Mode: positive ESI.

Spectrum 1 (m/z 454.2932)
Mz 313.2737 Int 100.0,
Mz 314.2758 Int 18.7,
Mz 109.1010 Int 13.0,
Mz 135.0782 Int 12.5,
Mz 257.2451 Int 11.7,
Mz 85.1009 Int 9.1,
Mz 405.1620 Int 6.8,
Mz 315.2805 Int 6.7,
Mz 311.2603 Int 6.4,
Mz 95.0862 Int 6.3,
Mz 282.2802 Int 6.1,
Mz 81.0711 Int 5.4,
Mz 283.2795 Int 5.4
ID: Level 3: LPE 16:0 | C21H44NO7P | [M+H]+. tR 381 s.
Peaks: 85.1009 C6H13+; 95.0862 C7H11+; 109.1010 C8H13+; 313.2737 C19H37O3+ loss of C2H8NO4P

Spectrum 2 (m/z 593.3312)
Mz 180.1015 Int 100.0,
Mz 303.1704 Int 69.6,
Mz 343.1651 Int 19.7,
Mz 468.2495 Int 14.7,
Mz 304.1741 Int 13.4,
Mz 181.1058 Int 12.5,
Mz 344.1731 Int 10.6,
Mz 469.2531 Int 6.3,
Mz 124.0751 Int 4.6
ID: Likely formula C33H44N4O6 ([M+H]+, ion C33H45N4O6+). (p = 0.99). tR 318 s.
Peaks: 124.0751 C7H10NO+; 180.1015 C10H14NO2+; 303.1704 C17H23N2O3+; 343.1651 C19H23N2O4+; 344.1731 C22H22N3O+
Possible structures for C33H44N4O6 [M+H]+ (probability): Urobilinogen, CCC1=C(C)C(Cc2[nH]c(Cc3[nH]c(CC4NC(=O)C(C)=C4CC)c(C)c3CCC(=O)O)c(CCC(=O)O)c2C)NC1=O: 0.47; CCC1=C(C)C(Cc2[nH]c(Cc3[nH]c(CC4NC(=O)C(CC)=C4C)c(C)c3CCC(=O)O)c(CCC(=O)O)c2C)NC1=O: 0.14; not listed: 0.39

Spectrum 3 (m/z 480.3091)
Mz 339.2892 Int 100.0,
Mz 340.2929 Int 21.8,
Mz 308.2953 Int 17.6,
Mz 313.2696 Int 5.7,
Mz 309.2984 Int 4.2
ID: Fragments are those of a lysophosphatidylethanolamine. Mass fits LPE 18:1, C23H46NO7P, as [M+H]+. tR 398 s.
Peaks: 308.2953 C20H38NO+ loss of C3H9O6P; 339.2892 C21H39O3+ loss of C2H8NO4P

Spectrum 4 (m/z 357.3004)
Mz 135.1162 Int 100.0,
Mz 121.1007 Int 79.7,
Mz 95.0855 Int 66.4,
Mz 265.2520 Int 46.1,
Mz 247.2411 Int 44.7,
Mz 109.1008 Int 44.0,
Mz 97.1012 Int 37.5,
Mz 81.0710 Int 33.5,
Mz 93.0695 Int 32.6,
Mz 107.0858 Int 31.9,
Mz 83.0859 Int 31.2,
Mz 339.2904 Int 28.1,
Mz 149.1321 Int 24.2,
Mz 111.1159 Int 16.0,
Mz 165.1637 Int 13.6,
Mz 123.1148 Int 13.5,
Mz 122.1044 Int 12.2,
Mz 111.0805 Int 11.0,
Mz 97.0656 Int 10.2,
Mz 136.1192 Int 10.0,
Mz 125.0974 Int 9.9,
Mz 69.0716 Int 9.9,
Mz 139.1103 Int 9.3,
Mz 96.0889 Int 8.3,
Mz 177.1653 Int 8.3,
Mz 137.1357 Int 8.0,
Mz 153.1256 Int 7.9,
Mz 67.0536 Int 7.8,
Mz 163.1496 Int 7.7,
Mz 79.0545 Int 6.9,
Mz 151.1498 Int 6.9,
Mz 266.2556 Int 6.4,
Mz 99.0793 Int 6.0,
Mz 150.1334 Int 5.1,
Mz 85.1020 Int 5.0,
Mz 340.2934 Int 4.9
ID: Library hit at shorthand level: MG 18:1 | C21H40O4 | [M+H]+. tR 487 s.
Peaks: 83.0859 C6H11+; 93.0695 C7H9+; 95.0855 C7H11+; 97.1012 C7H13+; 107.0858 C8H11+; 109.1008 C8H13+; 111.0805 C7H11O+; 111.1159 C8H15+; 121.1007 C9H13+; 135.1162 C10H15+; 139.1103 C9H15O+; 149.1321 C11H17+; 165.1637 C12H21+ loss of C9H20O4; 247.2411 C18H31+ loss of C3H10O4; 265.2520 C18H33O+ loss of C3H8O3

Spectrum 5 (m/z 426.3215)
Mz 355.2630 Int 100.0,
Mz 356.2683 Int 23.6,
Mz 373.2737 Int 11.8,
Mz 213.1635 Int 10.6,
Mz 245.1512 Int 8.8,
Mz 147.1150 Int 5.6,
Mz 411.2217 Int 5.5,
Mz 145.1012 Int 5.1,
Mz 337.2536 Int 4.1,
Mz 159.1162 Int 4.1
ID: [M+NH4]+ of C24H40O5: cholic acid, CC(CCC(=O)O)C1CCC2C3C(O)CC4CC(O)CCC4(C)C3CC(O)C12C, or an isomer much like it. Likely class: Steroids and steroid derivatives. (p = 0.98). tR 313 s.
Peaks: 145.1012 C11H13+; 159.1162 C12H15+; 213.1635 C16H21+; 355.2630 C24H35O2+ loss of H9NO3; 373.2737 C24H37O3+ loss of 2 H2O + NH3
Possible structures for C24H40O5 [M+NH4]+ (probability): cholic acid, CC(CCC(=O)O)C1CCC2C3C(O)CC4CC(O)CCC4(C)C3CC(O)C12C: 0.45; Muricholic acid, CC(CCC(=O)O)C1CCC2C3C(O)C(O)C4CC(O)CCC4(C)C3CCC12C: 0.10; CC(CCC(=O)O)C1C(O)CC2C3C(O)CC4CCCCC4(C)C3CC(O)C21C: 0.07; CC(CCC(=O)O)C1CC(O)C2C3CCC4CC(O)CCC4(C)C3C(O)CC12C: 0.05; 1,3,12-Trihydroxycholan-24-oic acid, CC(CCC(=O)O)C1CCC2C3CCC4CC(O)CC(O)C4(C)C3CC(O)C12C: 0.04; not listed: 0.29

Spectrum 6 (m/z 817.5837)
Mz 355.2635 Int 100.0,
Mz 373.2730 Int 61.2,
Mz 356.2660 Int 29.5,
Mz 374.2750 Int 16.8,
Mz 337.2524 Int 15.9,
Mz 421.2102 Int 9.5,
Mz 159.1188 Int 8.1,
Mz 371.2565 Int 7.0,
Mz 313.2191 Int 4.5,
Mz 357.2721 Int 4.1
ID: Ion formula C48H81O10+; adduct and structure open. Likely class: Steroids and steroid derivatives. (p = 1.00). tR 289 s.
Peaks: 337.2524 C24H33O+; 355.2635 C24H35O2+; 371.2565 C24H35O3+; 373.2730 C24H37O3+
Possible structures for C24H40O5 [2M+H]+ (probability): cholic acid, CC(CCC(=O)O)C1CCC2C3C(O)CC4CC(O)CCC4(C)C3CC(O)C12C: 0.30; not listed: 0.70

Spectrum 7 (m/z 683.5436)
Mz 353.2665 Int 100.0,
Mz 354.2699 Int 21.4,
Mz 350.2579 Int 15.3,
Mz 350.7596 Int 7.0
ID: Ion formula C38H76NaO8+; adduct and structure open. (p = 0.99). tR 476 s.

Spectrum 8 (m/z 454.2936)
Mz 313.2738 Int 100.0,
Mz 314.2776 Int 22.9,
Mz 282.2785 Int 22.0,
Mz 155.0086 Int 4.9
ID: Fragments are those of a lysophosphatidylethanolamine. Mass fits LPE 16:0, C21H44NO7P, as [M+H]+. Branching and the place of the chain on the backbone are not determined. tR 388 s.
Peaks: 282.2785 C18H36NO+ loss of C3H9O6P; 313.2738 C19H37O3+ loss of C2H8NO4P

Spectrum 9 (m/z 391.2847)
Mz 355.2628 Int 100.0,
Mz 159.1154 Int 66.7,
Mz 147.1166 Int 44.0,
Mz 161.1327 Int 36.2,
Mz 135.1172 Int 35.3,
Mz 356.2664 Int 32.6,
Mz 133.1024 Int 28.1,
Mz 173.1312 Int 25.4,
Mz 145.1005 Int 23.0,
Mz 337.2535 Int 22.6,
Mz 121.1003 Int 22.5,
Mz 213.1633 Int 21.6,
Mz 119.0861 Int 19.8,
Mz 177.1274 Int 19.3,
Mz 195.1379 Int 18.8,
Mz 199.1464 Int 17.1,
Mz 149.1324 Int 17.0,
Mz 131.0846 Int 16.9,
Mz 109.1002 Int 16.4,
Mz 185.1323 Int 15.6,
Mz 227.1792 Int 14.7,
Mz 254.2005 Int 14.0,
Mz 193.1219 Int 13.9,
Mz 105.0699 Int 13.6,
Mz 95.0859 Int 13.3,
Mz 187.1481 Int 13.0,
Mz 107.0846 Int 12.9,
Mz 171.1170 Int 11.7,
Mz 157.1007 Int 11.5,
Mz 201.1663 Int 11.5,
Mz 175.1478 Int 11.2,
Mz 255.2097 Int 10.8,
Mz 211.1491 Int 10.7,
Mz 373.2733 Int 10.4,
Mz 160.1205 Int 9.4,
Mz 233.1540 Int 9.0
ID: Likely formula C24H38O4 ([M+H]+, ion C24H39O4+). Likely class: Steroids and steroid derivatives. (p = 0.81). tR 288 s.
Peaks: 95.0859 C7H11+; 105.0699 C8H9+; 107.0846 C8H11+; 109.1002 C8H13+; 119.0861 C9H11+; 121.1003 C9H13+; 131.0846 C10H11+; 135.1172 C10H15+; 145.1005 C11H13+; 147.1166 C11H15+; 149.1324 C11H17+; 157.1007 C12H13+; 159.1154 C12H15+; 161.1327 C12H17+; 171.1170 C13H15+; 173.1312 C13H17+; 175.1478 C13H19+; 177.1274 C12H17O+; 185.1323 C14H17+; 187.1481 C14H19+; 193.1219 C12H17O2+ loss of C12H22O2; 195.1379 C12H19O2+ loss of C12H20O2; 213.1633 C16H21+ loss of C8H18O4; 227.1792 C17H23+ loss of C7H16O4; 233.1540 C15H21O2+ loss of C9H18O2; 255.2097 C19H27+ loss of C5H12O4; 355.2628 C24H35O2+ loss of 2 H2O; 373.2733 C24H37O3+ loss of H2O
Possible structures (probability): CC(CCC(=O)O)C1CCC2C3CC(=O)C4CC(O)CCC4(C)C3CCC12C as [M+H]+: 0.16; 3beta,7beta-Dihydroxychol-5-en-24-oic Acid, CC(CCC(=O)O)C1CCC2C3C(O)C=C4CC(O)CCC4(C)C3CCC12C as [M+H]+: 0.06; Muricholic acid, CC(CCC(=O)O)C1CCC2C3C(O)C(O)C4CC(O)CCC4(C)C3CCC12C as [M+H-H2O]+: 0.04; 12alpha-hydroxy-3-oxo-5beta-cholan-24-oate, CC(CCC(=O)O)C1CCC2C3CCC4CC(=O)CCC4(C)C3CC(O)C12C as [M+H]+: 0.04; not listed: 0.70

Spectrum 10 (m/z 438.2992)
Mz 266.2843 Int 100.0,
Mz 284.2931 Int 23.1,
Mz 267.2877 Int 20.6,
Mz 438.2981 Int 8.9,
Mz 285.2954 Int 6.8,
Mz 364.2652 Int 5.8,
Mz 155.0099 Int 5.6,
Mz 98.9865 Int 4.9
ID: Tentative: LPE O-16:1 (C21H44NO6P, [M+H]+). tR 399 s.
Peaks: 155.0099 C3H8O5P+; 266.2843 C18H36N+ loss of C3H9O6P; 284.2931 C18H38NO+ loss of C3H7O5P; 438.2981 C21H45NO6P+ precursor

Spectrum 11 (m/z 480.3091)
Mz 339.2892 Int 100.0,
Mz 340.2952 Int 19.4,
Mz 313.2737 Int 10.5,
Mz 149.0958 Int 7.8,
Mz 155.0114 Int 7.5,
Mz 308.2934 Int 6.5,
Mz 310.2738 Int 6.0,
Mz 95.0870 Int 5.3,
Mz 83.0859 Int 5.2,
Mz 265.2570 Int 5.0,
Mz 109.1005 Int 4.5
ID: lysophosphatidylethanolamine; LPE 18:1; C23H46NO7P; [M+H]+. tR 391 s.
Peaks: 83.0859 C6H11+; 109.1005 C8H13+; 149.0958 C10H13O+; 308.2934 C20H38NO+ loss of C3H9O6P; 310.2738 C19H36NO2+ loss of C4H11O5P; 313.2737 C19H37O3+ loss of C4H10NO4P; 339.2892 C21H39O3+ loss of C2H8NO4P

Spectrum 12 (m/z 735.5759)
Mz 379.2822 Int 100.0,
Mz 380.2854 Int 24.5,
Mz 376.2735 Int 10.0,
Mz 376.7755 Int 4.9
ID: Ion formula C42H80NaO8+; adduct and structure open. (p = 0.95). tR 487 s.

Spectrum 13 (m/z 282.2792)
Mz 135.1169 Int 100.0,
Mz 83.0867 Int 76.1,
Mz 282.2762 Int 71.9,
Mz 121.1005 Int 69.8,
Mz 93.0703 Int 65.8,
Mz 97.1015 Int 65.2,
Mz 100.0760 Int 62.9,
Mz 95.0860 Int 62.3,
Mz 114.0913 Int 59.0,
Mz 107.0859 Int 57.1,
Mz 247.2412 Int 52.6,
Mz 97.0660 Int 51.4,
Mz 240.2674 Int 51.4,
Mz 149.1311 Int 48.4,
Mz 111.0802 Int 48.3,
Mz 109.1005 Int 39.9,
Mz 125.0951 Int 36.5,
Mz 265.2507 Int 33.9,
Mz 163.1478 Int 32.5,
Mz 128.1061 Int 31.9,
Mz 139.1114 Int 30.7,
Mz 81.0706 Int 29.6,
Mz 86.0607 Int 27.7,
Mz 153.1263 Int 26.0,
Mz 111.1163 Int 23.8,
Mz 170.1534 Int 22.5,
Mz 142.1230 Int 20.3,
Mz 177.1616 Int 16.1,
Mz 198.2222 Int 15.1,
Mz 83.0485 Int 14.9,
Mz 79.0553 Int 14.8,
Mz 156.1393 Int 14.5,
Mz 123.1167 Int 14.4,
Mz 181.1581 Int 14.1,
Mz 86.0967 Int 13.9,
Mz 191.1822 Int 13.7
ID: C18H35NO, seen as [M+H]+: FA 18:1 amide. tR 478 s.
Peaks: 86.0607 C4H8NO+ loss of C14H28; 93.0703 C7H9+ loss of C11H27NO; 95.0860 C7H11+ loss of C11H25NO; 97.1015 C7H13+ loss of C11H23NO; 100.0760 C5H10NO+ loss of C13H26; 107.0859 C8H11+ loss of C10H25NO; 109.1005 C8H13+ loss of C10H23NO; 111.1163 C8H15+ loss of C10H21NO; 114.0913 C6H12NO+ loss of C12H24; 121.1005 C9H13+ loss of C9H23NO; 123.1167 C9H15+ loss of C9H21NO; 125.0951 C8H13O+ loss of C10H23N; 128.1061 C7H14NO+ loss of C11H22; 135.1169 C10H15+ loss of C8H21NO; 139.1114 C9H15O+ loss of C9H21N; 142.1230 C8H16NO+ loss of C10H20; 149.1311 C11H17+ loss of C7H19NO; 153.1263 C10H17O+ loss of C8H19N; 240.2674 C16H34N+ loss of C2H2O; 247.2412 C18H31+ loss of H2O + NH3; 265.2507 C18H33O+ loss of NH3; 282.2762 C18H36NO+ precursor

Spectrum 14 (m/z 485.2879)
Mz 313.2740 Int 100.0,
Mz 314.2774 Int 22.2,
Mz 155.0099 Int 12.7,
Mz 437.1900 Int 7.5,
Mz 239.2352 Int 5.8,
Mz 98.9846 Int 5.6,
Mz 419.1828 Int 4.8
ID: C22H45O9P, seen as [M+H]+: LPG 16:0. tR 401 s.
Peaks: 155.0099 C3H8O5P+; 239.2352 C16H31O+; 313.2740 C19H37O3+ loss of C3H9O6P

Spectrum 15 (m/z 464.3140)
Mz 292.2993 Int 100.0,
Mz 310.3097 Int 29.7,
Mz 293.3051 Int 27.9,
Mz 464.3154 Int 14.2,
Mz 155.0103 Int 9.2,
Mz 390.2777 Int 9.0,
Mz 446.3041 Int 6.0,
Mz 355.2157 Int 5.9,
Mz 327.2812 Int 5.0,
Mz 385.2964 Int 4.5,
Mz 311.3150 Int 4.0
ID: Likely formula C23H46NO6P ([M+H]+, ion C23H47NO6P+). (p = 0.99). tR 406 s.
Peaks: 155.0103 C3H8O5P+; 292.2993 C20H38N+ loss of C3H9O6P; 310.3097 C20H40NO+ loss of C3H7O5P; 464.3154 C23H47NO6P+ precursor
Possible structures for C23H46NO6P [M+H]+ (probability): CCCCCC=CCC=CCCCCCCCCNCCOP(=O)(O)OCC(O)CO (in silico): 0.14; not listed: 0.86

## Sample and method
Species: Mus musculus
Instrument: impact
Study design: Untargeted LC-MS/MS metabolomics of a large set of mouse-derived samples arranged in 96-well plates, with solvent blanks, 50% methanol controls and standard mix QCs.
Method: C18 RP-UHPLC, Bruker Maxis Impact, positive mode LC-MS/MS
Tags: GNPS, Metabolomics, mus musculus
